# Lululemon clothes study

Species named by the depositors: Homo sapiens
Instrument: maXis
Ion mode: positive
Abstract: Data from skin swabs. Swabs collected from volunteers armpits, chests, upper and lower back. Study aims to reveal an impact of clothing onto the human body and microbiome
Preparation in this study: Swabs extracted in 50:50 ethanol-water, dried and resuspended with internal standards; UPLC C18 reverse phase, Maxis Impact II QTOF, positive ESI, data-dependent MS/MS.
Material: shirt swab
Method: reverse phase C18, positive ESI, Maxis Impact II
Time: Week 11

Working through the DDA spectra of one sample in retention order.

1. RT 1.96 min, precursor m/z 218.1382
peak_list = {123.070: 21, 135.115: 22, 155.106: (36, "C9H15O2+ (loss of CH5NO2)"), 175.057: 25, 183.101: (100, "C10H15O3+ (loss of H2O + NH3)"), 183.159: 28, 201.028: 18, 201.111: (72, "C10H17O4+ (loss of NH3)"), 207.059: 21, 218.140: (27, "C10H20NO4+ precursor")}
Assignment: The ion is C10H20NO4+. Confidence 0.97.

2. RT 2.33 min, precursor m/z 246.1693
peak_list = {99.041: 25, 106.087: (38, "C4H12NO2+"), 109.066: (25, "C7H9O+"), 153.089: (72, "C9H13O2+ (loss of C3H11NO2)"), 167.103: 28, 169.121: (33, "C10H17O2+ (loss of C2H7NO2)"), 193.122: (28, "C12H17O2+ (loss of 2 H2O + NH3)"), 211.133: (100, "C12H19O3+ (loss of H2O + NH3)"), 229.141: (40, "C12H21O4+ (loss of NH3)"), 230.146: 29}
Assignment: The ion is C12H24NO4+. Confidence 0.95.

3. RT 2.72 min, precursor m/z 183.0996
peak_list = {111.080: 11, 137.132: 21, 139.112: 17, 147.077: 18, 165.090: (38, "C8H14NaO2+ (loss of H2O)"), 177.978: 17, 183.100: (100, "C8H16NaO3+ precursor")}
Assignment: Likely formula C8H16O3 ([M+Na]+, ion C8H16NaO3+). Another ion of the same compound would help confirm this. Confidence 0.93.

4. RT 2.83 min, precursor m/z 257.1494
peak_list = {101.071: (19, "C4H9N2O+"), 111.081: (82, "C7H11O+"), 112.084: 10, 124.117: 8, 129.066: (100, "C5H9N2O2+"), 130.051: (9, "C5H8NO3+"), 130.070: 10, 147.077: (9, "C5H11N2O3+"), 239.141: (7, "C12H19N2O3+ (loss of H2O)"), 257.149: (33, "C12H21N2O4+ precursor")}
Assignment: Likely formula C12H20N2O4 ([M+H]+, ion C12H21N2O4+). Likely class: Carboxylic acids and derivatives. Confidence 0.94.
Possible structures for C12H20N2O4 [M+H]+ (probability): N(2)-[(2E)-3-methylhex-2-enoyl]-glutamine, CCCC(C)=CC(=O)NC(CCC(N)=O)C(=O)O (30%); not listed (70%)

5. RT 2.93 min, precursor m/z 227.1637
peak_list = {99.044: (31, "C5H7O2+"), 99.082: (33, "C6H11O+"), 109.103: (25, "C8H13+"), 127.113: (89, "C8H15O+"), 149.136: 33, 151.113: (26, "C10H15O+ (loss of C3H8O2)"), 191.142: (35, "C13H19O+ (loss of 2 H2O)"), 209.154: (100, "C13H21O2+ (loss of H2O)"), 210.163: 29, 227.165: (95, "C13H23O3+ precursor")}
Assignment: The ion is C13H23O3+. Confidence 0.95.

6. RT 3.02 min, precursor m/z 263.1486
peak_list = {97.103: (16, "C7H13+"), 125.098: 28, 171.108: 11, 189.113: (29, "C9H17O4+ (loss of C3H6O2)"), 226.812: 10, 227.128: (71, "C12H19O4+ (loss of 2 H2O)"), 228.132: 18, 245.140: (100, "C12H21O5+ (loss of H2O)"), 246.144: 19, 247.132: 14}
Assignment: Likely formula C12H22O6 ([M+H]+, ion C12H23O6+). Likely class: Hydroxy acids and derivatives. Confidence 0.94.

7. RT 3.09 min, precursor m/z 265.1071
peak_list = {121.063: 25, 171.114: 34, 173.061: (64, "C11H9O2+ (loss of C3H8O3)"), 173.094: (28, "C12H13O+ (loss of C2H4O4)"), 175.075: (26, "C11H11O2+ (loss of C3H6O3)"), 203.070: (79, "C12H11O3+ (loss of C2H6O2)"), 205.086: (100, "C12H13O3+ (loss of C2H4O2)"), 209.116: (76, "C12H17O3+ (loss of C2O2)"), 217.087: (55, "C13H13O3+ (loss of CH4O2)"), 235.097: (45, "C13H15O4+ (loss of CH2O)")}
Assignment: The ion is C14H17O5+. Confidence 0.93.

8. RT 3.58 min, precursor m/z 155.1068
peak_list = {85.029: (6, "C4H5O2+ (loss of C5H10)"), 91.054: (7, "C7H7+ (loss of C2H8O2)"), 93.069: (7, "C7H9+ (loss of C2H6O2)"), 95.086: (32, "C7H11+ (loss of C2H4O2)"), 99.080: (5, "C6H11O+ (loss of C3H4O)"), 109.102: (14, "C8H13+ (loss of CH2O2)"), 113.059: (7, "C6H9O2+ (loss of C3H6)"), 119.086: (17, "C9H11+ (loss of 2 H2O)"), 137.097: (25, "C9H13O+ (loss of H2O)"), 155.108: (100, "C9H15O2+ precursor")}
Assignment: The ion is C9H15O2+. Confidence 1.00.
